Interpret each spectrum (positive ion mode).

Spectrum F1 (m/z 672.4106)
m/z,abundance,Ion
87.044,10,C4H7O2+
89.060,49,
105.070,100,C8H9+
121.064,27,C8H9O+
131.085,7,C10H11+
133.086,61,
147.080,31,C10H11O+
165.091,8,C10H13O2+
177.112,19,
221.139,6,
225.127,40,C16H17O+
251.142,7,C18H19O+
269.153,17,C18H21O2+
288.064,6,C18H10NO3+
313.179,14,C20H25O3+
373.216,18,
447.258,9,C22H39O9+
463.269,10,C26H39O7+
551.321,55,C30H47O9+
625.785,5,
655.383,39,C38H55O9+ (loss of NH3)
672.411,25,precursor
Interpretation: C38H58NO9+ fits the precursor and fragments; [M+NH4]+ of C38H54O9. Structure not assigned. Eluted at 11.6 min.

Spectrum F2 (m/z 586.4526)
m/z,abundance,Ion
85.101,20,C6H13+
87.044,8,C4H7O2+
89.060,95,C4H9O2+
125.029,7,
133.086,75,C6H13O3+
156.127,9,
161.060,20,C10H9O2+
162.063,11,
175.098,8,
177.112,33,C8H17O4+
217.122,36,C14H17O2+
218.126,35,
221.138,9,C10H21O5+
243.232,17,C15H31O2+
287.258,17,C17H35O3+
308.972,8,
389.691,7,
415.254,32,C18H39O10+
540.551,9,
569.426,100,C29H61O10+ (loss of NH3)
574.731,9,
586.452,43,precursor
Interpretation: C29H64NO10+; most likely C29H60O10 as [M+NH4]+. No structure assigned. Class: Organooxygen compounds. Confidence 0.91. Eluted at 11.9 min.
Chance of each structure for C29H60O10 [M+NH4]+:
- CCCCCCCCCCCOCCOCCOCCOCCOCCOCCOCCOCCOCCO 0.49
- none of these 0.51

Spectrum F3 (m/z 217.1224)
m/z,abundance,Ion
57.070,54,C4H9+
105.070,5,C8H9+
115.054,5,C9H7+
133.065,4,
161.060,100,C10H9O2+ (loss of C4H8)
217.122,26,precursor
Interpretation: Ion formula C14H17O2+; adduct and structure open. Confidence 0.99. Eluted at 12.0 min.

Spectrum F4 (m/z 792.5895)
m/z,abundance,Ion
86.096,8,C5H12N+
125.000,9,C2H6O4P+
184.074,100,C5H15NO4P+
185.077,11,
Interpretation: ether phosphatidylcholine; PC O-38:6; C46H82NO7P; [M+H]+. Eluted at 11.6 min.

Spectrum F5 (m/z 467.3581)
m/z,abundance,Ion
71.085,14,C5H11+
71.998,3,
81.070,5,C6H9+
85.101,19,C6H13+
87.044,5,C4H7O2+
89.059,100,C4H9O2+
95.085,3,
99.117,3,
133.086,81,C6H13O3+
177.112,21,C8H17O4+
221.138,4,C10H21O5+
239.149,7,C10H23O6+
283.175,7,C12H27O7+
327.201,27,C14H31O8+
353.747,3,
385.178,20,
Interpretation: C24H51O8+; most likely C24H50O8 as [M+H]+. No structure assigned. Class: Organooxygen compounds. Confidence 0.96. Eluted at 11.4 min.
Chance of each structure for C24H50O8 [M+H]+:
- CCCCCCCCCCOCCOCCOCCOCCOCCOCCOCCO 0.47
- none of these 0.53

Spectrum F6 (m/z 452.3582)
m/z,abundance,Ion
80.944,5,
87.044,19,C4H7O2+
89.060,34,C4H9O2+
103.039,44,C4H7O3+
119.070,4,C5H11O3+
121.086,21,C5H13O3+
131.070,17,C6H11O3+
133.086,31,C6H13O3+
147.065,12,C6H11O4+
155.071,8,C8H11O3+
155.850,4,
163.096,5,C7H15O4+
203.117,4,
207.123,49,C9H19O5+
235.117,38,C10H19O6+
253.128,100,C10H21O7+
Interpretation: C23H50NO7+; most likely C23H46O7 as [M+NH4]+. No structure assigned. Confidence 0.92. Eluted at 11.0 min.
Chance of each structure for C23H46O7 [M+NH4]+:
- CCCCCCCCCCCCCOC(=O)COCCOCCOCCOCCO 0.10
- CCCCCCCCCCCCCOCCOCCOCCOCCOCC(=O)O 0.03
- none of these 0.87

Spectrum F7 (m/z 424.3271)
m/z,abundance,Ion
71.086,8,C5H11+
73.028,32,C3H5O2+
85.101,8,C6H13+
89.060,46,C4H9O2+
133.086,42,C6H13O3+
151.097,4,
177.112,10,C8H17O4+
195.123,4,C8H19O5+
239.149,100,C10H23O6+
267.144,9,C11H23O7+
379.306,22,C20H43O6+ (loss of CH3NO)
424.327,8,precursor
Interpretation: C21H46NO7+; most likely C21H42O7 as [M+NH4]+. No structure assigned. Confidence 0.79. Eluted at 12.1 min.
Chance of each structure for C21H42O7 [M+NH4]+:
- CCCCCCCCCCOCCOCCOCCOCCOCCOC=O (in silico) 0.17
- none of these 0.83

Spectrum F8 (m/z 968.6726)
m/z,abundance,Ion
117.091,5,C6H13O2+
131.070,4,C6H11O3+
133.086,40,C6H13O3+
141.164,3,C10H21+
161.117,3,C8H17O3+
175.097,5,C8H15O4+
177.112,21,C8H17O4+
179.128,2,C8H19O4+
219.123,2,C10H19O5+
221.139,9,C10H21O5+
265.165,2,C12H25O6+
273.243,8,C16H33O3+
283.176,4,C12H27O7+
309.192,3,C14H29O7+
327.203,2,
353.218,3,C16H33O8+
397.244,2,C18H37O9+
441.270,2,C20H41O10+
485.298,2,
811.491,5,C36H75O19+
951.648,25,C46H95O19+ (loss of NH3)
968.674,100,precursor
Interpretation: C46H98NO19+; most likely C46H94O19 as [M+NH4]+. No structure assigned. Confidence 0.90. Eluted at 11.2 min.
Chance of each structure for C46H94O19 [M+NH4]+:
- CCCCCCCCCCOCCOCCOCCOCCOCCOCCOCCOCCOCCOCCOCCOCCOCCOCCOCCOCCOCCOCCO 0.45
- none of these 0.55

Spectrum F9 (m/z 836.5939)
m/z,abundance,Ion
89.060,38,C4H9O2+
117.091,6,C6H13O2+
131.070,5,C6H11O3+
133.086,56,C6H13O3+
141.164,3,C10H21+
161.117,3,C8H17O3+
175.097,6,C8H15O4+
177.112,32,C8H17O4+
219.123,3,C10H19O5+
221.139,12,C10H21O5+
223.154,2,C10H23O5+
265.165,4,C12H25O6+
273.243,10,C16H33O3+
283.176,6,C12H27O7+
309.191,5,C14H29O7+
327.202,3,C14H31O8+
353.218,5,C16H33O8+
397.244,3,C18H37O9+
441.270,3,C20H41O10+
679.412,13,C30H63O16+
819.568,35,C40H83O16+ (loss of NH3)
836.595,100,precursor
Interpretation: C40H86NO16+; most likely C40H82O16 as [M+NH4]+. No structure assigned. Confidence 0.96. Eluted at 11.3 min.
Chance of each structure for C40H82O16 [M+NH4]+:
- CCCCCCCCCCOCCOCCOCCOCCOCCOCCOCCOCCOCCOCCOCCOCCOCCOCCOCCO 0.48
- none of these 0.52

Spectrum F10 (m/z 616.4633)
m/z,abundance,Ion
85.101,19,C6H13+
86.105,5,
87.044,8,C4H7O2+
89.060,100,C4H9O2+
90.063,15,
117.091,5,C6H13O2+
133.086,84,C6H13O3+
134.089,21,
141.164,6,C10H21+
177.112,37,C8H17O4+
178.116,13,
221.139,12,C10H21O5+
222.142,6,
265.165,5,C12H25O6+
273.243,6,C16H33O3+
274.246,8,
283.176,4,
372.232,4,
416.258,5,
459.280,20,C20H43O11+
460.284,41,
600.440,84,
Interpretation: C30H66NO11+; most likely C30H62O11 as [M+NH4]+. No structure assigned. Confidence 0.90. Eluted at 11.3 min.
Chance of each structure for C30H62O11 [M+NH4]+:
- CCCCCCCCCCOCCOCCOCCOCCOCCOCCOCCOCCOCCOCCO 0.46
- none of these 0.54

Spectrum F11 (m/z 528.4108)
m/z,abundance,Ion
71.086,15,C5H11+
85.101,17,C6H13+
86.105,5,
87.044,5,C4H7O2+
89.060,100,C4H9O2+
90.063,19,
133.086,86,C6H13O3+
134.089,24,
141.164,4,
177.112,36,C8H17O4+
178.116,15,
221.138,8,C10H21O5+
222.142,5,
273.243,4,C16H33O3+
274.246,6,
283.175,5,C12H27O7+
284.179,5,
327.202,5,C14H31O8+
328.205,6,
371.228,42,C16H35O9+
372.232,57,
512.388,97,
Interpretation: C26H58NO9+; most likely C26H54O9 as [M+NH4]+. No structure assigned. Confidence 0.98. Eluted at 11.3 min.
Chance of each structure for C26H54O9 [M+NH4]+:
- CCCCCCCCCCOCCOCCOCCOCCOCCOCCOCCOCCO 0.45
- CC(C)CCCCCCCOCCOCCOCCOCCOCCOCCOCCOCCO 0.05
- CCCCCCCCC(C)OCCOCCOCCOCCOCCOCCOCCOCCO (in silico) 0.03
- none of these 0.47

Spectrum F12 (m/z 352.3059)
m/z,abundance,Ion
71.085,12,C5H11+
85.101,12,C6H13+
89.060,61,
107.070,6,C4H11O3+
133.086,40,
151.096,7,C6H15O4+
177.112,10,
195.123,100,C8H19O5+
335.279,14,C18H39O5+ (loss of NH3)
Interpretation: C18H42NO5+; most likely C18H38O5 as [M+NH4]+. No structure assigned. Confidence 0.97. Eluted at 11.3 min.
Chance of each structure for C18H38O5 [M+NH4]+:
- 2-[2-[2-(2-decoxyethoxy)ethoxy]ethoxy]ethanol, CCCCCCCCCCOCCOCCOCCOCCO 0.37
- 2-[2-[2-[2-(8-methylnonoxy)ethoxy]ethoxy]ethoxy]ethanol, CC(C)CCCCCCCOCCOCCOCCOCCO 0.05
- none of these 0.58

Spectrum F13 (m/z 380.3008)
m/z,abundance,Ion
71.085,9,C5H11+
73.028,46,C3H5O2+
85.101,10,C6H13+
89.060,38,C4H9O2+
107.070,4,C4H11O3+
133.086,28,C6H13O3+
151.097,4,C6H15O4+
177.112,7,C8H17O4+
195.123,100,C8H19O5+
205.107,6,C9H17O5+
223.118,20,C9H19O6+
335.280,10,
Interpretation: C19H42NO6+; most likely C19H38O6 as [M+NH4]+. No structure assigned. Class: Carboxylic acids and derivatives. Confidence 0.95. Eluted at 12.1 min.
Chance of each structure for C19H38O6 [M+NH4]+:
- CCCCCCCCCCOCCOCCOCCOCCOC=O (in silico) 0.18
- none of these 0.82

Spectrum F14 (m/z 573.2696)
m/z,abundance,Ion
85.101,5,C6H13+
89.060,24,C4H9O2+
133.086,16,C6H13O3+
134.090,4,
149.023,100,C8H5O3+
167.034,9,C8H7O4+
177.112,7,C8H17O4+
199.075,5,C13H11O2+
215.262,4,
217.086,29,C13H13O3+
219.263,4,
221.139,5,C10H21O5+
235.096,25,C13H15O4+
253.107,29,C13H17O5+
321.169,78,C18H25O5+
383.112,53,C21H19O7+
401.124,12,C21H21O8+
415.254,6,
416.258,9,
469.186,67,C26H29O8+
555.259,98,C31H39O9+ (loss of H2O)
556.414,19,
Interpretation: Best ion formula, uncertain: C31H41O10+. Confidence 0.85. Eluted at 11.1 min.

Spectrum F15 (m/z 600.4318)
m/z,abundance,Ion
83.085,2,C6H11+
85.101,9,C6H13+
87.044,3,C4H7O2+
89.060,41,C4H9O2+
117.091,3,C6H13O2+
133.086,32,C6H13O3+
141.164,4,C10H21+
161.081,4,C7H13O4+
177.112,14,C8H17O4+
205.107,12,C9H17O5+
221.138,4,C10H21O5+
249.133,2,C11H21O6+
265.165,3,C12H25O6+
273.242,3,C16H33O3+
283.176,2,C12H27O7+
327.201,2,C14H31O8+
371.228,4,C16H35O9+
415.254,24,C18H39O10+
443.249,8,C19H39O11+
555.411,9,C28H59O10+ (loss of CH3NO)
583.407,3,
600.433,100,precursor
Interpretation: C29H62NO11+; most likely C29H58O11 as [M+NH4]+. No structure assigned. Confidence 0.93. Eluted at 11.9 min.
Chance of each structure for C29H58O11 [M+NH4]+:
- CCCCCCCCCCCOCCOCCOCCOCCOCCOCCOCCOCCOCC(=O)O (in silico) 0.15
- CCCCCCCCCCC(=O)OCCOCCOCCOCCOCCOCCOCCOCCOCCO (in silico) 0.04
- none of these 0.81

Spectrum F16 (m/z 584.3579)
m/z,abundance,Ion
89.060,42,
95.049,5,C6H7O+
103.054,5,C8H7+
105.070,100,C8H9+
121.065,25,C8H9O+
131.086,7,C10H11+
133.086,42,
147.080,19,C10H11O+
149.096,7,C10H13O+
165.091,15,C10H13O2+
177.112,17,
209.117,8,C12H17O3+
225.127,24,C16H17O+
269.154,9,C18H21O2+
271.154,6,C14H23O5+
313.180,5,C20H25O3+
315.181,6,C16H27O6+
359.206,57,C18H31O7+
373.218,7,
463.269,90,C26H39O7+
567.331,54,C34H47O7+ (loss of NH3)
584.358,8,precursor
Interpretation: C34H50NO7+; most likely C34H46O7 as [M+NH4]+. No structure assigned. Confidence 0.80. Eluted at 11.6 min.

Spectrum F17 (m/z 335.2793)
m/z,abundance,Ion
71.085,16,C5H11+
85.101,17,C6H13+
89.060,100,
107.070,7,C4H11O3+
133.086,54,
151.097,9,C6H15O4+
177.112,11,
195.123,67,C8H19O5+
Interpretation: Ion formula C18H39O5+; adduct and structure open. Class: Organooxygen compounds. Confidence 1.00. Eluted at 11.3 min.

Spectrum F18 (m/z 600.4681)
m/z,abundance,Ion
85.101,16,C6H13+
87.044,3,C4H7O2+
89.060,100,C4H9O2+
97.101,4,C7H13+
117.091,7,C6H13O2+
133.086,71,C6H13O3+
161.117,4,C8H17O3+
177.112,35,C8H17O4+
221.138,11,C10H21O5+
257.247,25,C16H33O2+
265.165,5,C12H25O6+
283.176,5,C12H27O7+
301.274,23,C18H37O3+
309.191,3,C14H29O7+
327.202,5,C14H31O8+
371.228,5,C16H35O9+
415.254,19,C18H39O10+
495.392,5,
495.440,4,
539.417,6,
583.443,94,C30H63O10+ (loss of NH3)
600.469,56,precursor
Interpretation: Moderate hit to Polidocanol, O(CCCCCCCCCCCC)CCOCCOCCOCCOCCOCCOCCOCCOCCO; C30H62O10 as [M+NH4]+. The formula is firmer than the structure. Chain isomers are possible. Eluted at 11.5 min.

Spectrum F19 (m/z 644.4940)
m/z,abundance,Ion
81.987,11,
89.060,98,C4H9O2+
133.086,74,C6H13O3+
177.112,32,C8H17O4+
199.175,10,
221.138,15,C10H21O5+
257.247,19,C16H33O2+
277.729,10,
301.273,13,C18H37O3+
345.733,10,
457.962,12,
619.939,13,
627.467,100,C32H67O11+ (loss of NH3)
644.494,77,precursor
Interpretation: C32H70NO11+; most likely C32H66O11 as [M+NH4]+. No structure assigned. Confidence 0.93. Eluted at 11.5 min.
Chance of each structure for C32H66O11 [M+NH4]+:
- CCCCCCCCCCCCOCCOCCOCCOCCOCCOCCOCCOCCOCCOCCO 0.51
- none of these 0.49

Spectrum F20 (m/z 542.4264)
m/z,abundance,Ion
71.085,17,C5H11+
85.101,15,C6H13+
89.060,94,C4H9O2+
117.091,5,C6H13O2+
131.071,3,
133.086,75,C6H13O3+
155.179,6,C11H23+
177.112,35,C8H17O4+
199.205,3,
221.138,11,C10H21O5+
243.232,17,C15H31O2+
265.166,4,
283.175,5,C12H27O7+
287.258,14,C17H35O3+
327.202,5,C14H31O8+
371.228,31,C16H35O9+
437.350,4,
504.369,3,
525.401,100,C27H57O9+ (loss of NH3)
542.427,40,precursor
Interpretation: C27H60NO9+; most likely C27H56O9 as [M+NH4]+. No structure assigned. Class: Organooxygen compounds. Confidence 0.97. Eluted at 11.9 min.
Chance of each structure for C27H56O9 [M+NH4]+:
- CCCCCCCCCCCOCCOCCOCCOCCOCCOCCOCCOCCO 0.50
- none of these 0.50

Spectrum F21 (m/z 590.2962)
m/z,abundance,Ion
130.938,4,
149.023,100,C8H5O3+
167.034,8,C8H7O4+
217.086,18,C13H13O3+
235.096,28,C13H15O4+
253.107,21,C13H17O5+
303.160,5,
321.169,88,C18H25O5+
362.326,5,
458.326,4,C28H44NO4+
469.185,26,
524.604,5,
527.082,5,
555.259,39,C31H39O9+ (loss of H2O + NH3)
586.436,4,
Interpretation: C31H44NO10+; most likely C31H40O10 as [M+NH4]+. No structure assigned. Confidence 0.94. Eluted at 10.8 min.
Chance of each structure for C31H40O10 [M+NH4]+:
- CC(C)(CO)COC(=O)c1ccc(C(=O)OCC(C)(C)COC(=O)c2ccc(C(=O)OCC(C)(C)CO)cc2)cc1 (in silico) 0.13
- none of these 0.87

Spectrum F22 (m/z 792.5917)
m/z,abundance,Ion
86.096,7,C5H12N+
89.059,5,
125.000,8,C2H6O4P+
133.086,5,
184.073,100,C5H15NO4P+
264.268,4,C18H34N+
607.556,6,
775.542,4,
792.583,30,precursor
Interpretation: [M+H]+ of PC O-38:6, C46H82NO7P (rule-based lipid annotation). Sum composition; the individual chains are not resolved. Eluted at 11.0 min.

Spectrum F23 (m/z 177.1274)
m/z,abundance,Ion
79.054,7,C6H7+ (loss of C6H10O)
91.054,11,C7H7+ (loss of C5H10O)
93.070,2,
95.049,5,C6H7O+ (loss of C6H10)
103.054,5,C8H7+ (loss of C4H10O)
105.070,32,C8H9+ (loss of C4H8O)
115.054,3,
117.070,4,C9H9+ (loss of C3H8O)
128.062,3,
131.049,2,
133.065,10,C9H9O+ (loss of C3H8)
133.101,4,C10H13+ (loss of C2H4O)
146.073,3,
147.081,3,
151.075,3,
161.096,79,C11H13O+ (loss of CH4)
177.128,100,precursor
Interpretation: Ion formula C12H17O+; adduct and structure open. Confidence 1.00. Eluted at 11.7 min.

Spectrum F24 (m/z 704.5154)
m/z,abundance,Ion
85.101,20,C6H13+
87.044,13,C4H7O2+
89.060,100,C4H9O2+
90.063,14,
117.091,8,C6H13O2+
131.071,5,C6H11O3+
133.086,86,C6H13O3+
134.090,18,
141.164,6,C10H21+
175.097,5,C8H15O4+
177.112,41,C8H17O4+
178.116,13,
221.139,14,C10H21O5+
222.142,5,
265.165,5,C12H25O6+
273.243,8,C16H33O3+
274.246,6,
283.176,5,C12H27O7+
309.191,5,C14H29O7+
547.334,9,C24H51O13+
548.337,27,
688.494,65,
Interpretation: C34H74NO13+; most likely C34H70O13 as [M+NH4]+. No structure assigned. Confidence 0.94. Eluted at 11.3 min.
Chance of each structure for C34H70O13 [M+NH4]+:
- CCCCCCCCCCOCCOCCOCCOCCOCCOCCOCCOCCOCCOCCOCCOCCO 0.53
- none of these 0.47

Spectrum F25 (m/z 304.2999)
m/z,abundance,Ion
58.065,15,C3H8N+
91.054,57,C7H7+
212.237,25,C14H30N+ (loss of C7H8)
304.300,100,precursor
Interpretation: [M]+ of C21H38N: Benzododecinium, CCCCCCCCCCCC[N+](C)(C)Cc1ccccc1, or an isomer much like it. Confidence 0.97. Eluted at 11.2 min.
Chance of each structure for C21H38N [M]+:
- Benzododecinium, CCCCCCCCCCCC[N+](C)(C)Cc1ccccc1 0.97
- none of these 0.03

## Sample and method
Instrument: Orbitrap Fusion Lumos
Run details: method: C18 reverse phase, positive ESI, Orbitrap Fusion Lumos; run type: blank
Title: Bile salt hydrolase Inhibitor (GR-7) and Cholic acid (CA)/Deoxycholic Acid (DCA) treated Bifidobacterium Samples
